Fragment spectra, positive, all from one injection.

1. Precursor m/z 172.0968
68.0496 / 23% (C4H6N+), 69.0699 / 8% (C5H9+), 70.0732 / 6%, 80.0495 / 19% (C5H6N+ loss of C3H8O3), 98.0601 / 100% (C5H8NO+ loss of C3H6O2), 126.0995 / 5%, 126.1357 / 5%, 136.1201 / 6%, 154.0867 / 5% (C8H12NO2+ loss of H2O), 154.0943 / 7%, 154.1306 / 7%, 155.1066 / 5%, 172.0967 / 74% (precursor)
What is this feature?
Ion formula C8H14NO3+; adduct and structure open. Estimated probability 1.00. Observed at 382 s.

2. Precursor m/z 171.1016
55.0545 / 25% (C4H7+), 69.0700 / 100% (C5H9+), 83.0856 / 51% (C6H11+ loss of C3H4O3), 93.0699 / 35% (C7H9+ loss of C2H6O3), 95.0856 / 22% (C7H11+ loss of C2H4O3), 97.0649 / 40% (C6H9O+ loss of C3H6O2), 97.1012 / 24% (C7H13+ loss of C2H2O3), 99.0441 / 20% (C5H7O2+ loss of C4H8O), 107.0856 / 43% (C8H11+ loss of CH2O2 + H2O), 109.0285 / 22% (C6H5O2+ loss of C3H10O), 109.1012 / 21% (C8H13+ loss of CH2O3), 111.0441 / 37% (C6H7O2+ loss of C3H8O), 111.0805 / 43% (C7H11O+ loss of C2H4O2), 125.0598 / 40% (C7H9O2+ loss of C2H6O), 125.0962 / 74% (C8H13O+ loss of CH2O2), 125.1326 / 49%, 135.0807 / 19% (C9H11O+ loss of 2 H2O), 135.1169 / 45%, 153.0161 / 19%, 153.0911 / 74% (C9H13O2+ loss of H2O), 153.1275 / 53%, 171.1000 / 45% (precursor)
Annotation?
Ion formula C9H15O3+; adduct and structure open. Estimated probability 1.00. Observed at 381 s.

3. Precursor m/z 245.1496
72.0809 / 100% (C4H10N+), 80.9480 / 6%, 87.0440 / 4% (C4H7O2+), 115.0391 / 13% (C5H7O3+), 116.0706 / 6% (C5H10NO2+), 186.0999 / 15%, 227.1026 / 4%, 230.0899 / 13%, 245.1497 / 43% (precursor)
Which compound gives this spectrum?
Best ion formula, uncertain: C11H21N2O4+. Estimated probability 0.85. Observed at 393 s.

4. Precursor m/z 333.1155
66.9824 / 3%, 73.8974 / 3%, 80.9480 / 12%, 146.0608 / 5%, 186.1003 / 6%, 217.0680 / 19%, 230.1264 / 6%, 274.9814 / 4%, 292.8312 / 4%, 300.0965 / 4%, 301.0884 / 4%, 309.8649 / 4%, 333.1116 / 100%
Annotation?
Unassigned. Observed at 376 s.

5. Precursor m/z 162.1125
60.0447 / 6% (C2H6NO+), 68.0497 / 9% (C4H6N+ loss of C3H10O3), 69.0337 / 4% (C4H5O+ loss of C3H11NO2), 72.0445 / 7% (C3H6NO+ loss of C4H10O2), 74.0602 / 5% (C3H8NO+ loss of C4H8O2), 84.0445 / 11% (C4H6NO+ loss of C3H10O2), 84.0810 / 5% (C5H10N+ loss of C2H6O3), 85.0648 / 10% (C5H9O+ loss of C2H7NO2), 88.0394 / 14% (C3H6NO2+ loss of C4H10O), 99.0442 / 6% (C5H7O2+ loss of C2H9NO), 100.0475 / 9%, 102.0551 / 51% (C4H8NO2+ loss of C3H8O), 112.0759 / 22% (C6H10NO+ loss of CH6O2), 116.0707 / 9% (C5H10NO2+ loss of C2H6O), 127.0756 / 10% (C7H11O2+ loss of H2O + NH3), 130.0500 / 7%, 130.0865 / 100% (C6H12NO2+ loss of CH4O), 139.0186 / 7%, 144.0656 / 8%, 144.1023 / 5% (C7H14NO2+ loss of H2O), 162.1125 / 32% (precursor)
What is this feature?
Ion formula C7H16NO3+; adduct and structure open. Estimated probability 1.00. Observed at 389 s.

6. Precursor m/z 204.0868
60.0447 / 7% (C2H6NO+), 84.0445 / 18% (C4H6NO+), 96.0444 / 8% (C5H6NO+), 97.0285 / 5% (C5H5O2+), 98.0601 / 13% (C5H8NO+), 100.0758 / 4% (C5H10NO+), 112.0758 / 4% (C6H10NO+ loss of C2H4O4), 126.0551 / 59% (C6H8NO2+ loss of C2H6O3), 126.0913 / 7% (C7H12NO+ loss of CH2O4), 127.0391 / 5% (C6H7O3+ loss of C2H7NO2), 128.0708 / 5% (C6H10NO2+ loss of C2H4O3), 138.0551 / 100% (C7H8NO2+ loss of CH6O3), 144.0657 / 49% (C6H10NO3+ loss of C2H4O2), 144.1023 / 5%, 154.0864 / 5%, 162.0761 / 6% (C6H12NO4+ loss of C2H2O), 168.0657 / 25% (C8H10NO3+ loss of 2 H2O), 172.0968 / 8%, 186.0763 / 19% (C8H12NO4+ loss of H2O), 186.1126 / 18%, 187.0868 / 5%, 204.0868 / 20% (precursor)
What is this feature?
Ion formula C8H14NO5+; adduct and structure open. Estimated probability 1.00. Observed at 396 s.

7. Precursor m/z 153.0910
57.0338 / 10% (C3H5O+ loss of C6H8O), 65.0388 / 9% (C5H5+ loss of C4H8O2), 83.0491 / 8% (C5H7O+ loss of C4H6O), 93.0336 / 13% (C6H5O+ loss of C3H8O), 93.0700 / 22% (C7H9+ loss of C2H4O2), 95.0856 / 12% (C7H11+ loss of C2H2O2), 97.0077 / 49%, 97.0285 / 13% (C5H5O2+ loss of C4H8), 97.0648 / 18% (C6H9O+ loss of C3H4O), 107.0856 / 26% (C8H11+ loss of CH2O2), 109.1012 / 28% (C8H13+ loss of CO2), 111.0441 / 100% (C6H7O2+ loss of C3H6), 111.0805 / 16% (C7H11O+ loss of C2H2O), 121.0285 / 17%, 125.0026 / 62%, 125.0598 / 85% (C7H9O2+ loss of C2H4), 125.0962 / 14% (C8H13O+ loss of CO), 134.9966 / 19%, 135.0233 / 17%, 135.0805 / 16% (C9H11O+ loss of H2O), 135.1169 / 29%, 153.0911 / 58% (precursor)
Identity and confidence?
Ion formula C9H13O2+; adduct and structure open. Estimated probability 1.00. Observed at 386 s.

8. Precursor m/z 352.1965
60.0810 / 6% (C3H10N+), 74.0601 / 4% (C3H8NO+), 83.0492 / 3% (C5H7O+), 84.0446 / 3% (C4H6NO+), 85.0286 / 5% (C4H5O2+), 86.0966 / 3% (C5H12N+), 88.0757 / 5% (C4H10NO+), 98.0602 / 4% (C5H8NO+), 99.0443 / 3% (C5H7O2+), 100.0758 / 3% (C5H10NO+), 112.0759 / 3% (C6H10NO+), 115.0389 / 5% (C5H7O3+), 116.0707 / 3% (C5H10NO2+), 118.0861 / 5% (C5H12NO2+), 130.0866 / 3% (C6H12NO2+), 132.1022 / 3% (C6H14NO2+), 160.0969 / 5% (C7H14NO3+), 174.1127 / 27% (C8H16NO3+), 188.1284 / 4% (C9H18NO3+), 320.1704 / 4% (C14H26NO7+ loss of CH4O), 334.1864 / 7% (C15H28NO7+ loss of H2O), 352.1967 / 100% (precursor)
Best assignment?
Ion formula C15H30NO8+; adduct and structure open. Estimated probability 0.98. Observed at 396 s.

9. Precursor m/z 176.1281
74.0602 / 8% (C3H8NO+), 82.0652 / 4% (C5H8N+ loss of C3H10O3), 84.0445 / 23% (C4H6NO+ loss of C4H12O2), 85.0284 / 7% (C4H5O2+ loss of C4H13NO), 88.0395 / 5% (C3H6NO2+ loss of C5H12O), 98.0601 / 6% (C5H8NO+ loss of C3H10O2), 100.0757 / 6% (C5H10NO+ loss of C3H8O2), 102.0550 / 12% (C4H8NO2+ loss of C4H10O), 116.0342 / 5%, 116.0707 / 35% (C5H10NO2+ loss of C3H8O), 117.0547 / 42% (C5H9O3+ loss of C3H9N), 118.0862 / 11% (C5H12NO2+ loss of C3H6O), 126.0914 / 6% (C7H12NO+ loss of CH6O2), 130.0862 / 5% (C6H12NO2+ loss of C2H6O), 134.0812 / 4% (C5H12NO3+ loss of C3H6), 144.0656 / 26%, 144.1022 / 27% (C7H14NO2+ loss of CH4O), 157.9662 / 4%, 158.0814 / 12%, 158.1177 / 4% (C8H16NO2+ loss of H2O), 159.0655 / 9%, 176.1283 / 100% (precursor)
Which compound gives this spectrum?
C8H18NO3+; most likely C8H17NO3 as [M+H]+. No structure assigned. Estimated probability 0.93. Observed at 374 s.

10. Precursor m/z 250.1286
74.0602 / 14% (C3H8NO+), 84.0446 / 17% (C4H6NO+), 87.0442 / 14% (C4H7O2+), 98.0601 / 22% (C5H8NO+), 111.0442 / 12% (C6H7O2+), 126.0551 / 39% (C6H8NO2+), 129.0544 / 13% (C6H9O3+), 138.0551 / 100% (C7H8NO2+), 140.0707 / 15% (C7H10NO2+), 158.0816 / 20% (C7H12NO3+ loss of C3H8O3), 158.1178 / 16% (C8H16NO2+ loss of C2H4O4), 168.0654 / 43% (C8H10NO3+ loss of C2H10O3), 182.0815 / 20% (C9H12NO3+ loss of CH8O3), 186.0763 / 12% (C8H12NO4+ loss of C2H8O2), 200.0918 / 28% (C9H14NO4+ loss of CH6O2), 214.1074 / 12% (C10H16NO4+ loss of 2 H2O), 216.1830 / 26%, 218.1025 / 56% (C9H16NO5+ loss of CH4O), 218.1388 / 13%, 232.0969 / 16%, 232.1183 / 41% (C10H18NO5+ loss of H2O), 250.1287 / 78% (precursor)
What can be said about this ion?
C10H20NO6+; most likely C10H19NO6 as [M+H]+. No structure assigned. Likely class: Organooxygen compounds. Estimated probability 0.91. Observed at 392 s.

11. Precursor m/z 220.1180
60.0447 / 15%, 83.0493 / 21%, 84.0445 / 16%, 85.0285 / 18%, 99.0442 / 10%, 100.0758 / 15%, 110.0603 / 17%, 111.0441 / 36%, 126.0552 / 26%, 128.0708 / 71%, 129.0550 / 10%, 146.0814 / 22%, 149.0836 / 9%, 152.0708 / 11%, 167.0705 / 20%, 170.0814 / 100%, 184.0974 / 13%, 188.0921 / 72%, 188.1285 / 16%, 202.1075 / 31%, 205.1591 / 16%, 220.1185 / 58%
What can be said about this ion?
Unassigned. Observed at 387 s.

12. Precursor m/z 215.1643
55.0545 / 5% (C4H7+), 67.0544 / 6% (C5H7+), 69.0700 / 5% (C5H9+), 71.0492 / 7% (C4H7O+), 81.0701 / 4% (C6H9+), 95.0492 / 4% (C6H7O+), 95.0857 / 7% (C7H11+), 97.0648 / 9% (C6H9O+), 101.0599 / 6% (C5H9O2+), 109.1013 / 25% (C8H13+), 116.0708 / 5%, 121.0651 / 6%, 123.0805 / 21%, 127.0754 / 5% (C7H11O2+ loss of C5H12O), 127.1118 / 100% (C8H15O+ loss of C4H8O2), 129.0550 / 5% (C6H9O3+ loss of C6H14), 153.0549 / 6%, 156.0659 / 8%, 173.1174 / 4% (C9H17O3+ loss of C3H6), 180.0684 / 4%
What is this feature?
C12H23O3+; most likely C12H22O3 as [M+H]+. No structure assigned. Estimated probability 0.91. Observed at 392 s.

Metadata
Listed for the study as a whole: Synechococcus, environmental samples
Acquired on: Q Exactive HF
Study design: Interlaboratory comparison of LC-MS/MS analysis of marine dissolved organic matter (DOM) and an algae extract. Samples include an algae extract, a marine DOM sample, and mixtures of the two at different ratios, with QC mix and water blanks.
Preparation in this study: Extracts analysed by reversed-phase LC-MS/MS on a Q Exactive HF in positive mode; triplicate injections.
Method: positive mode LC-MS/MS, Q Exactive HF
Dataset: DOM Interlab-LCMS 2021 - Lab24
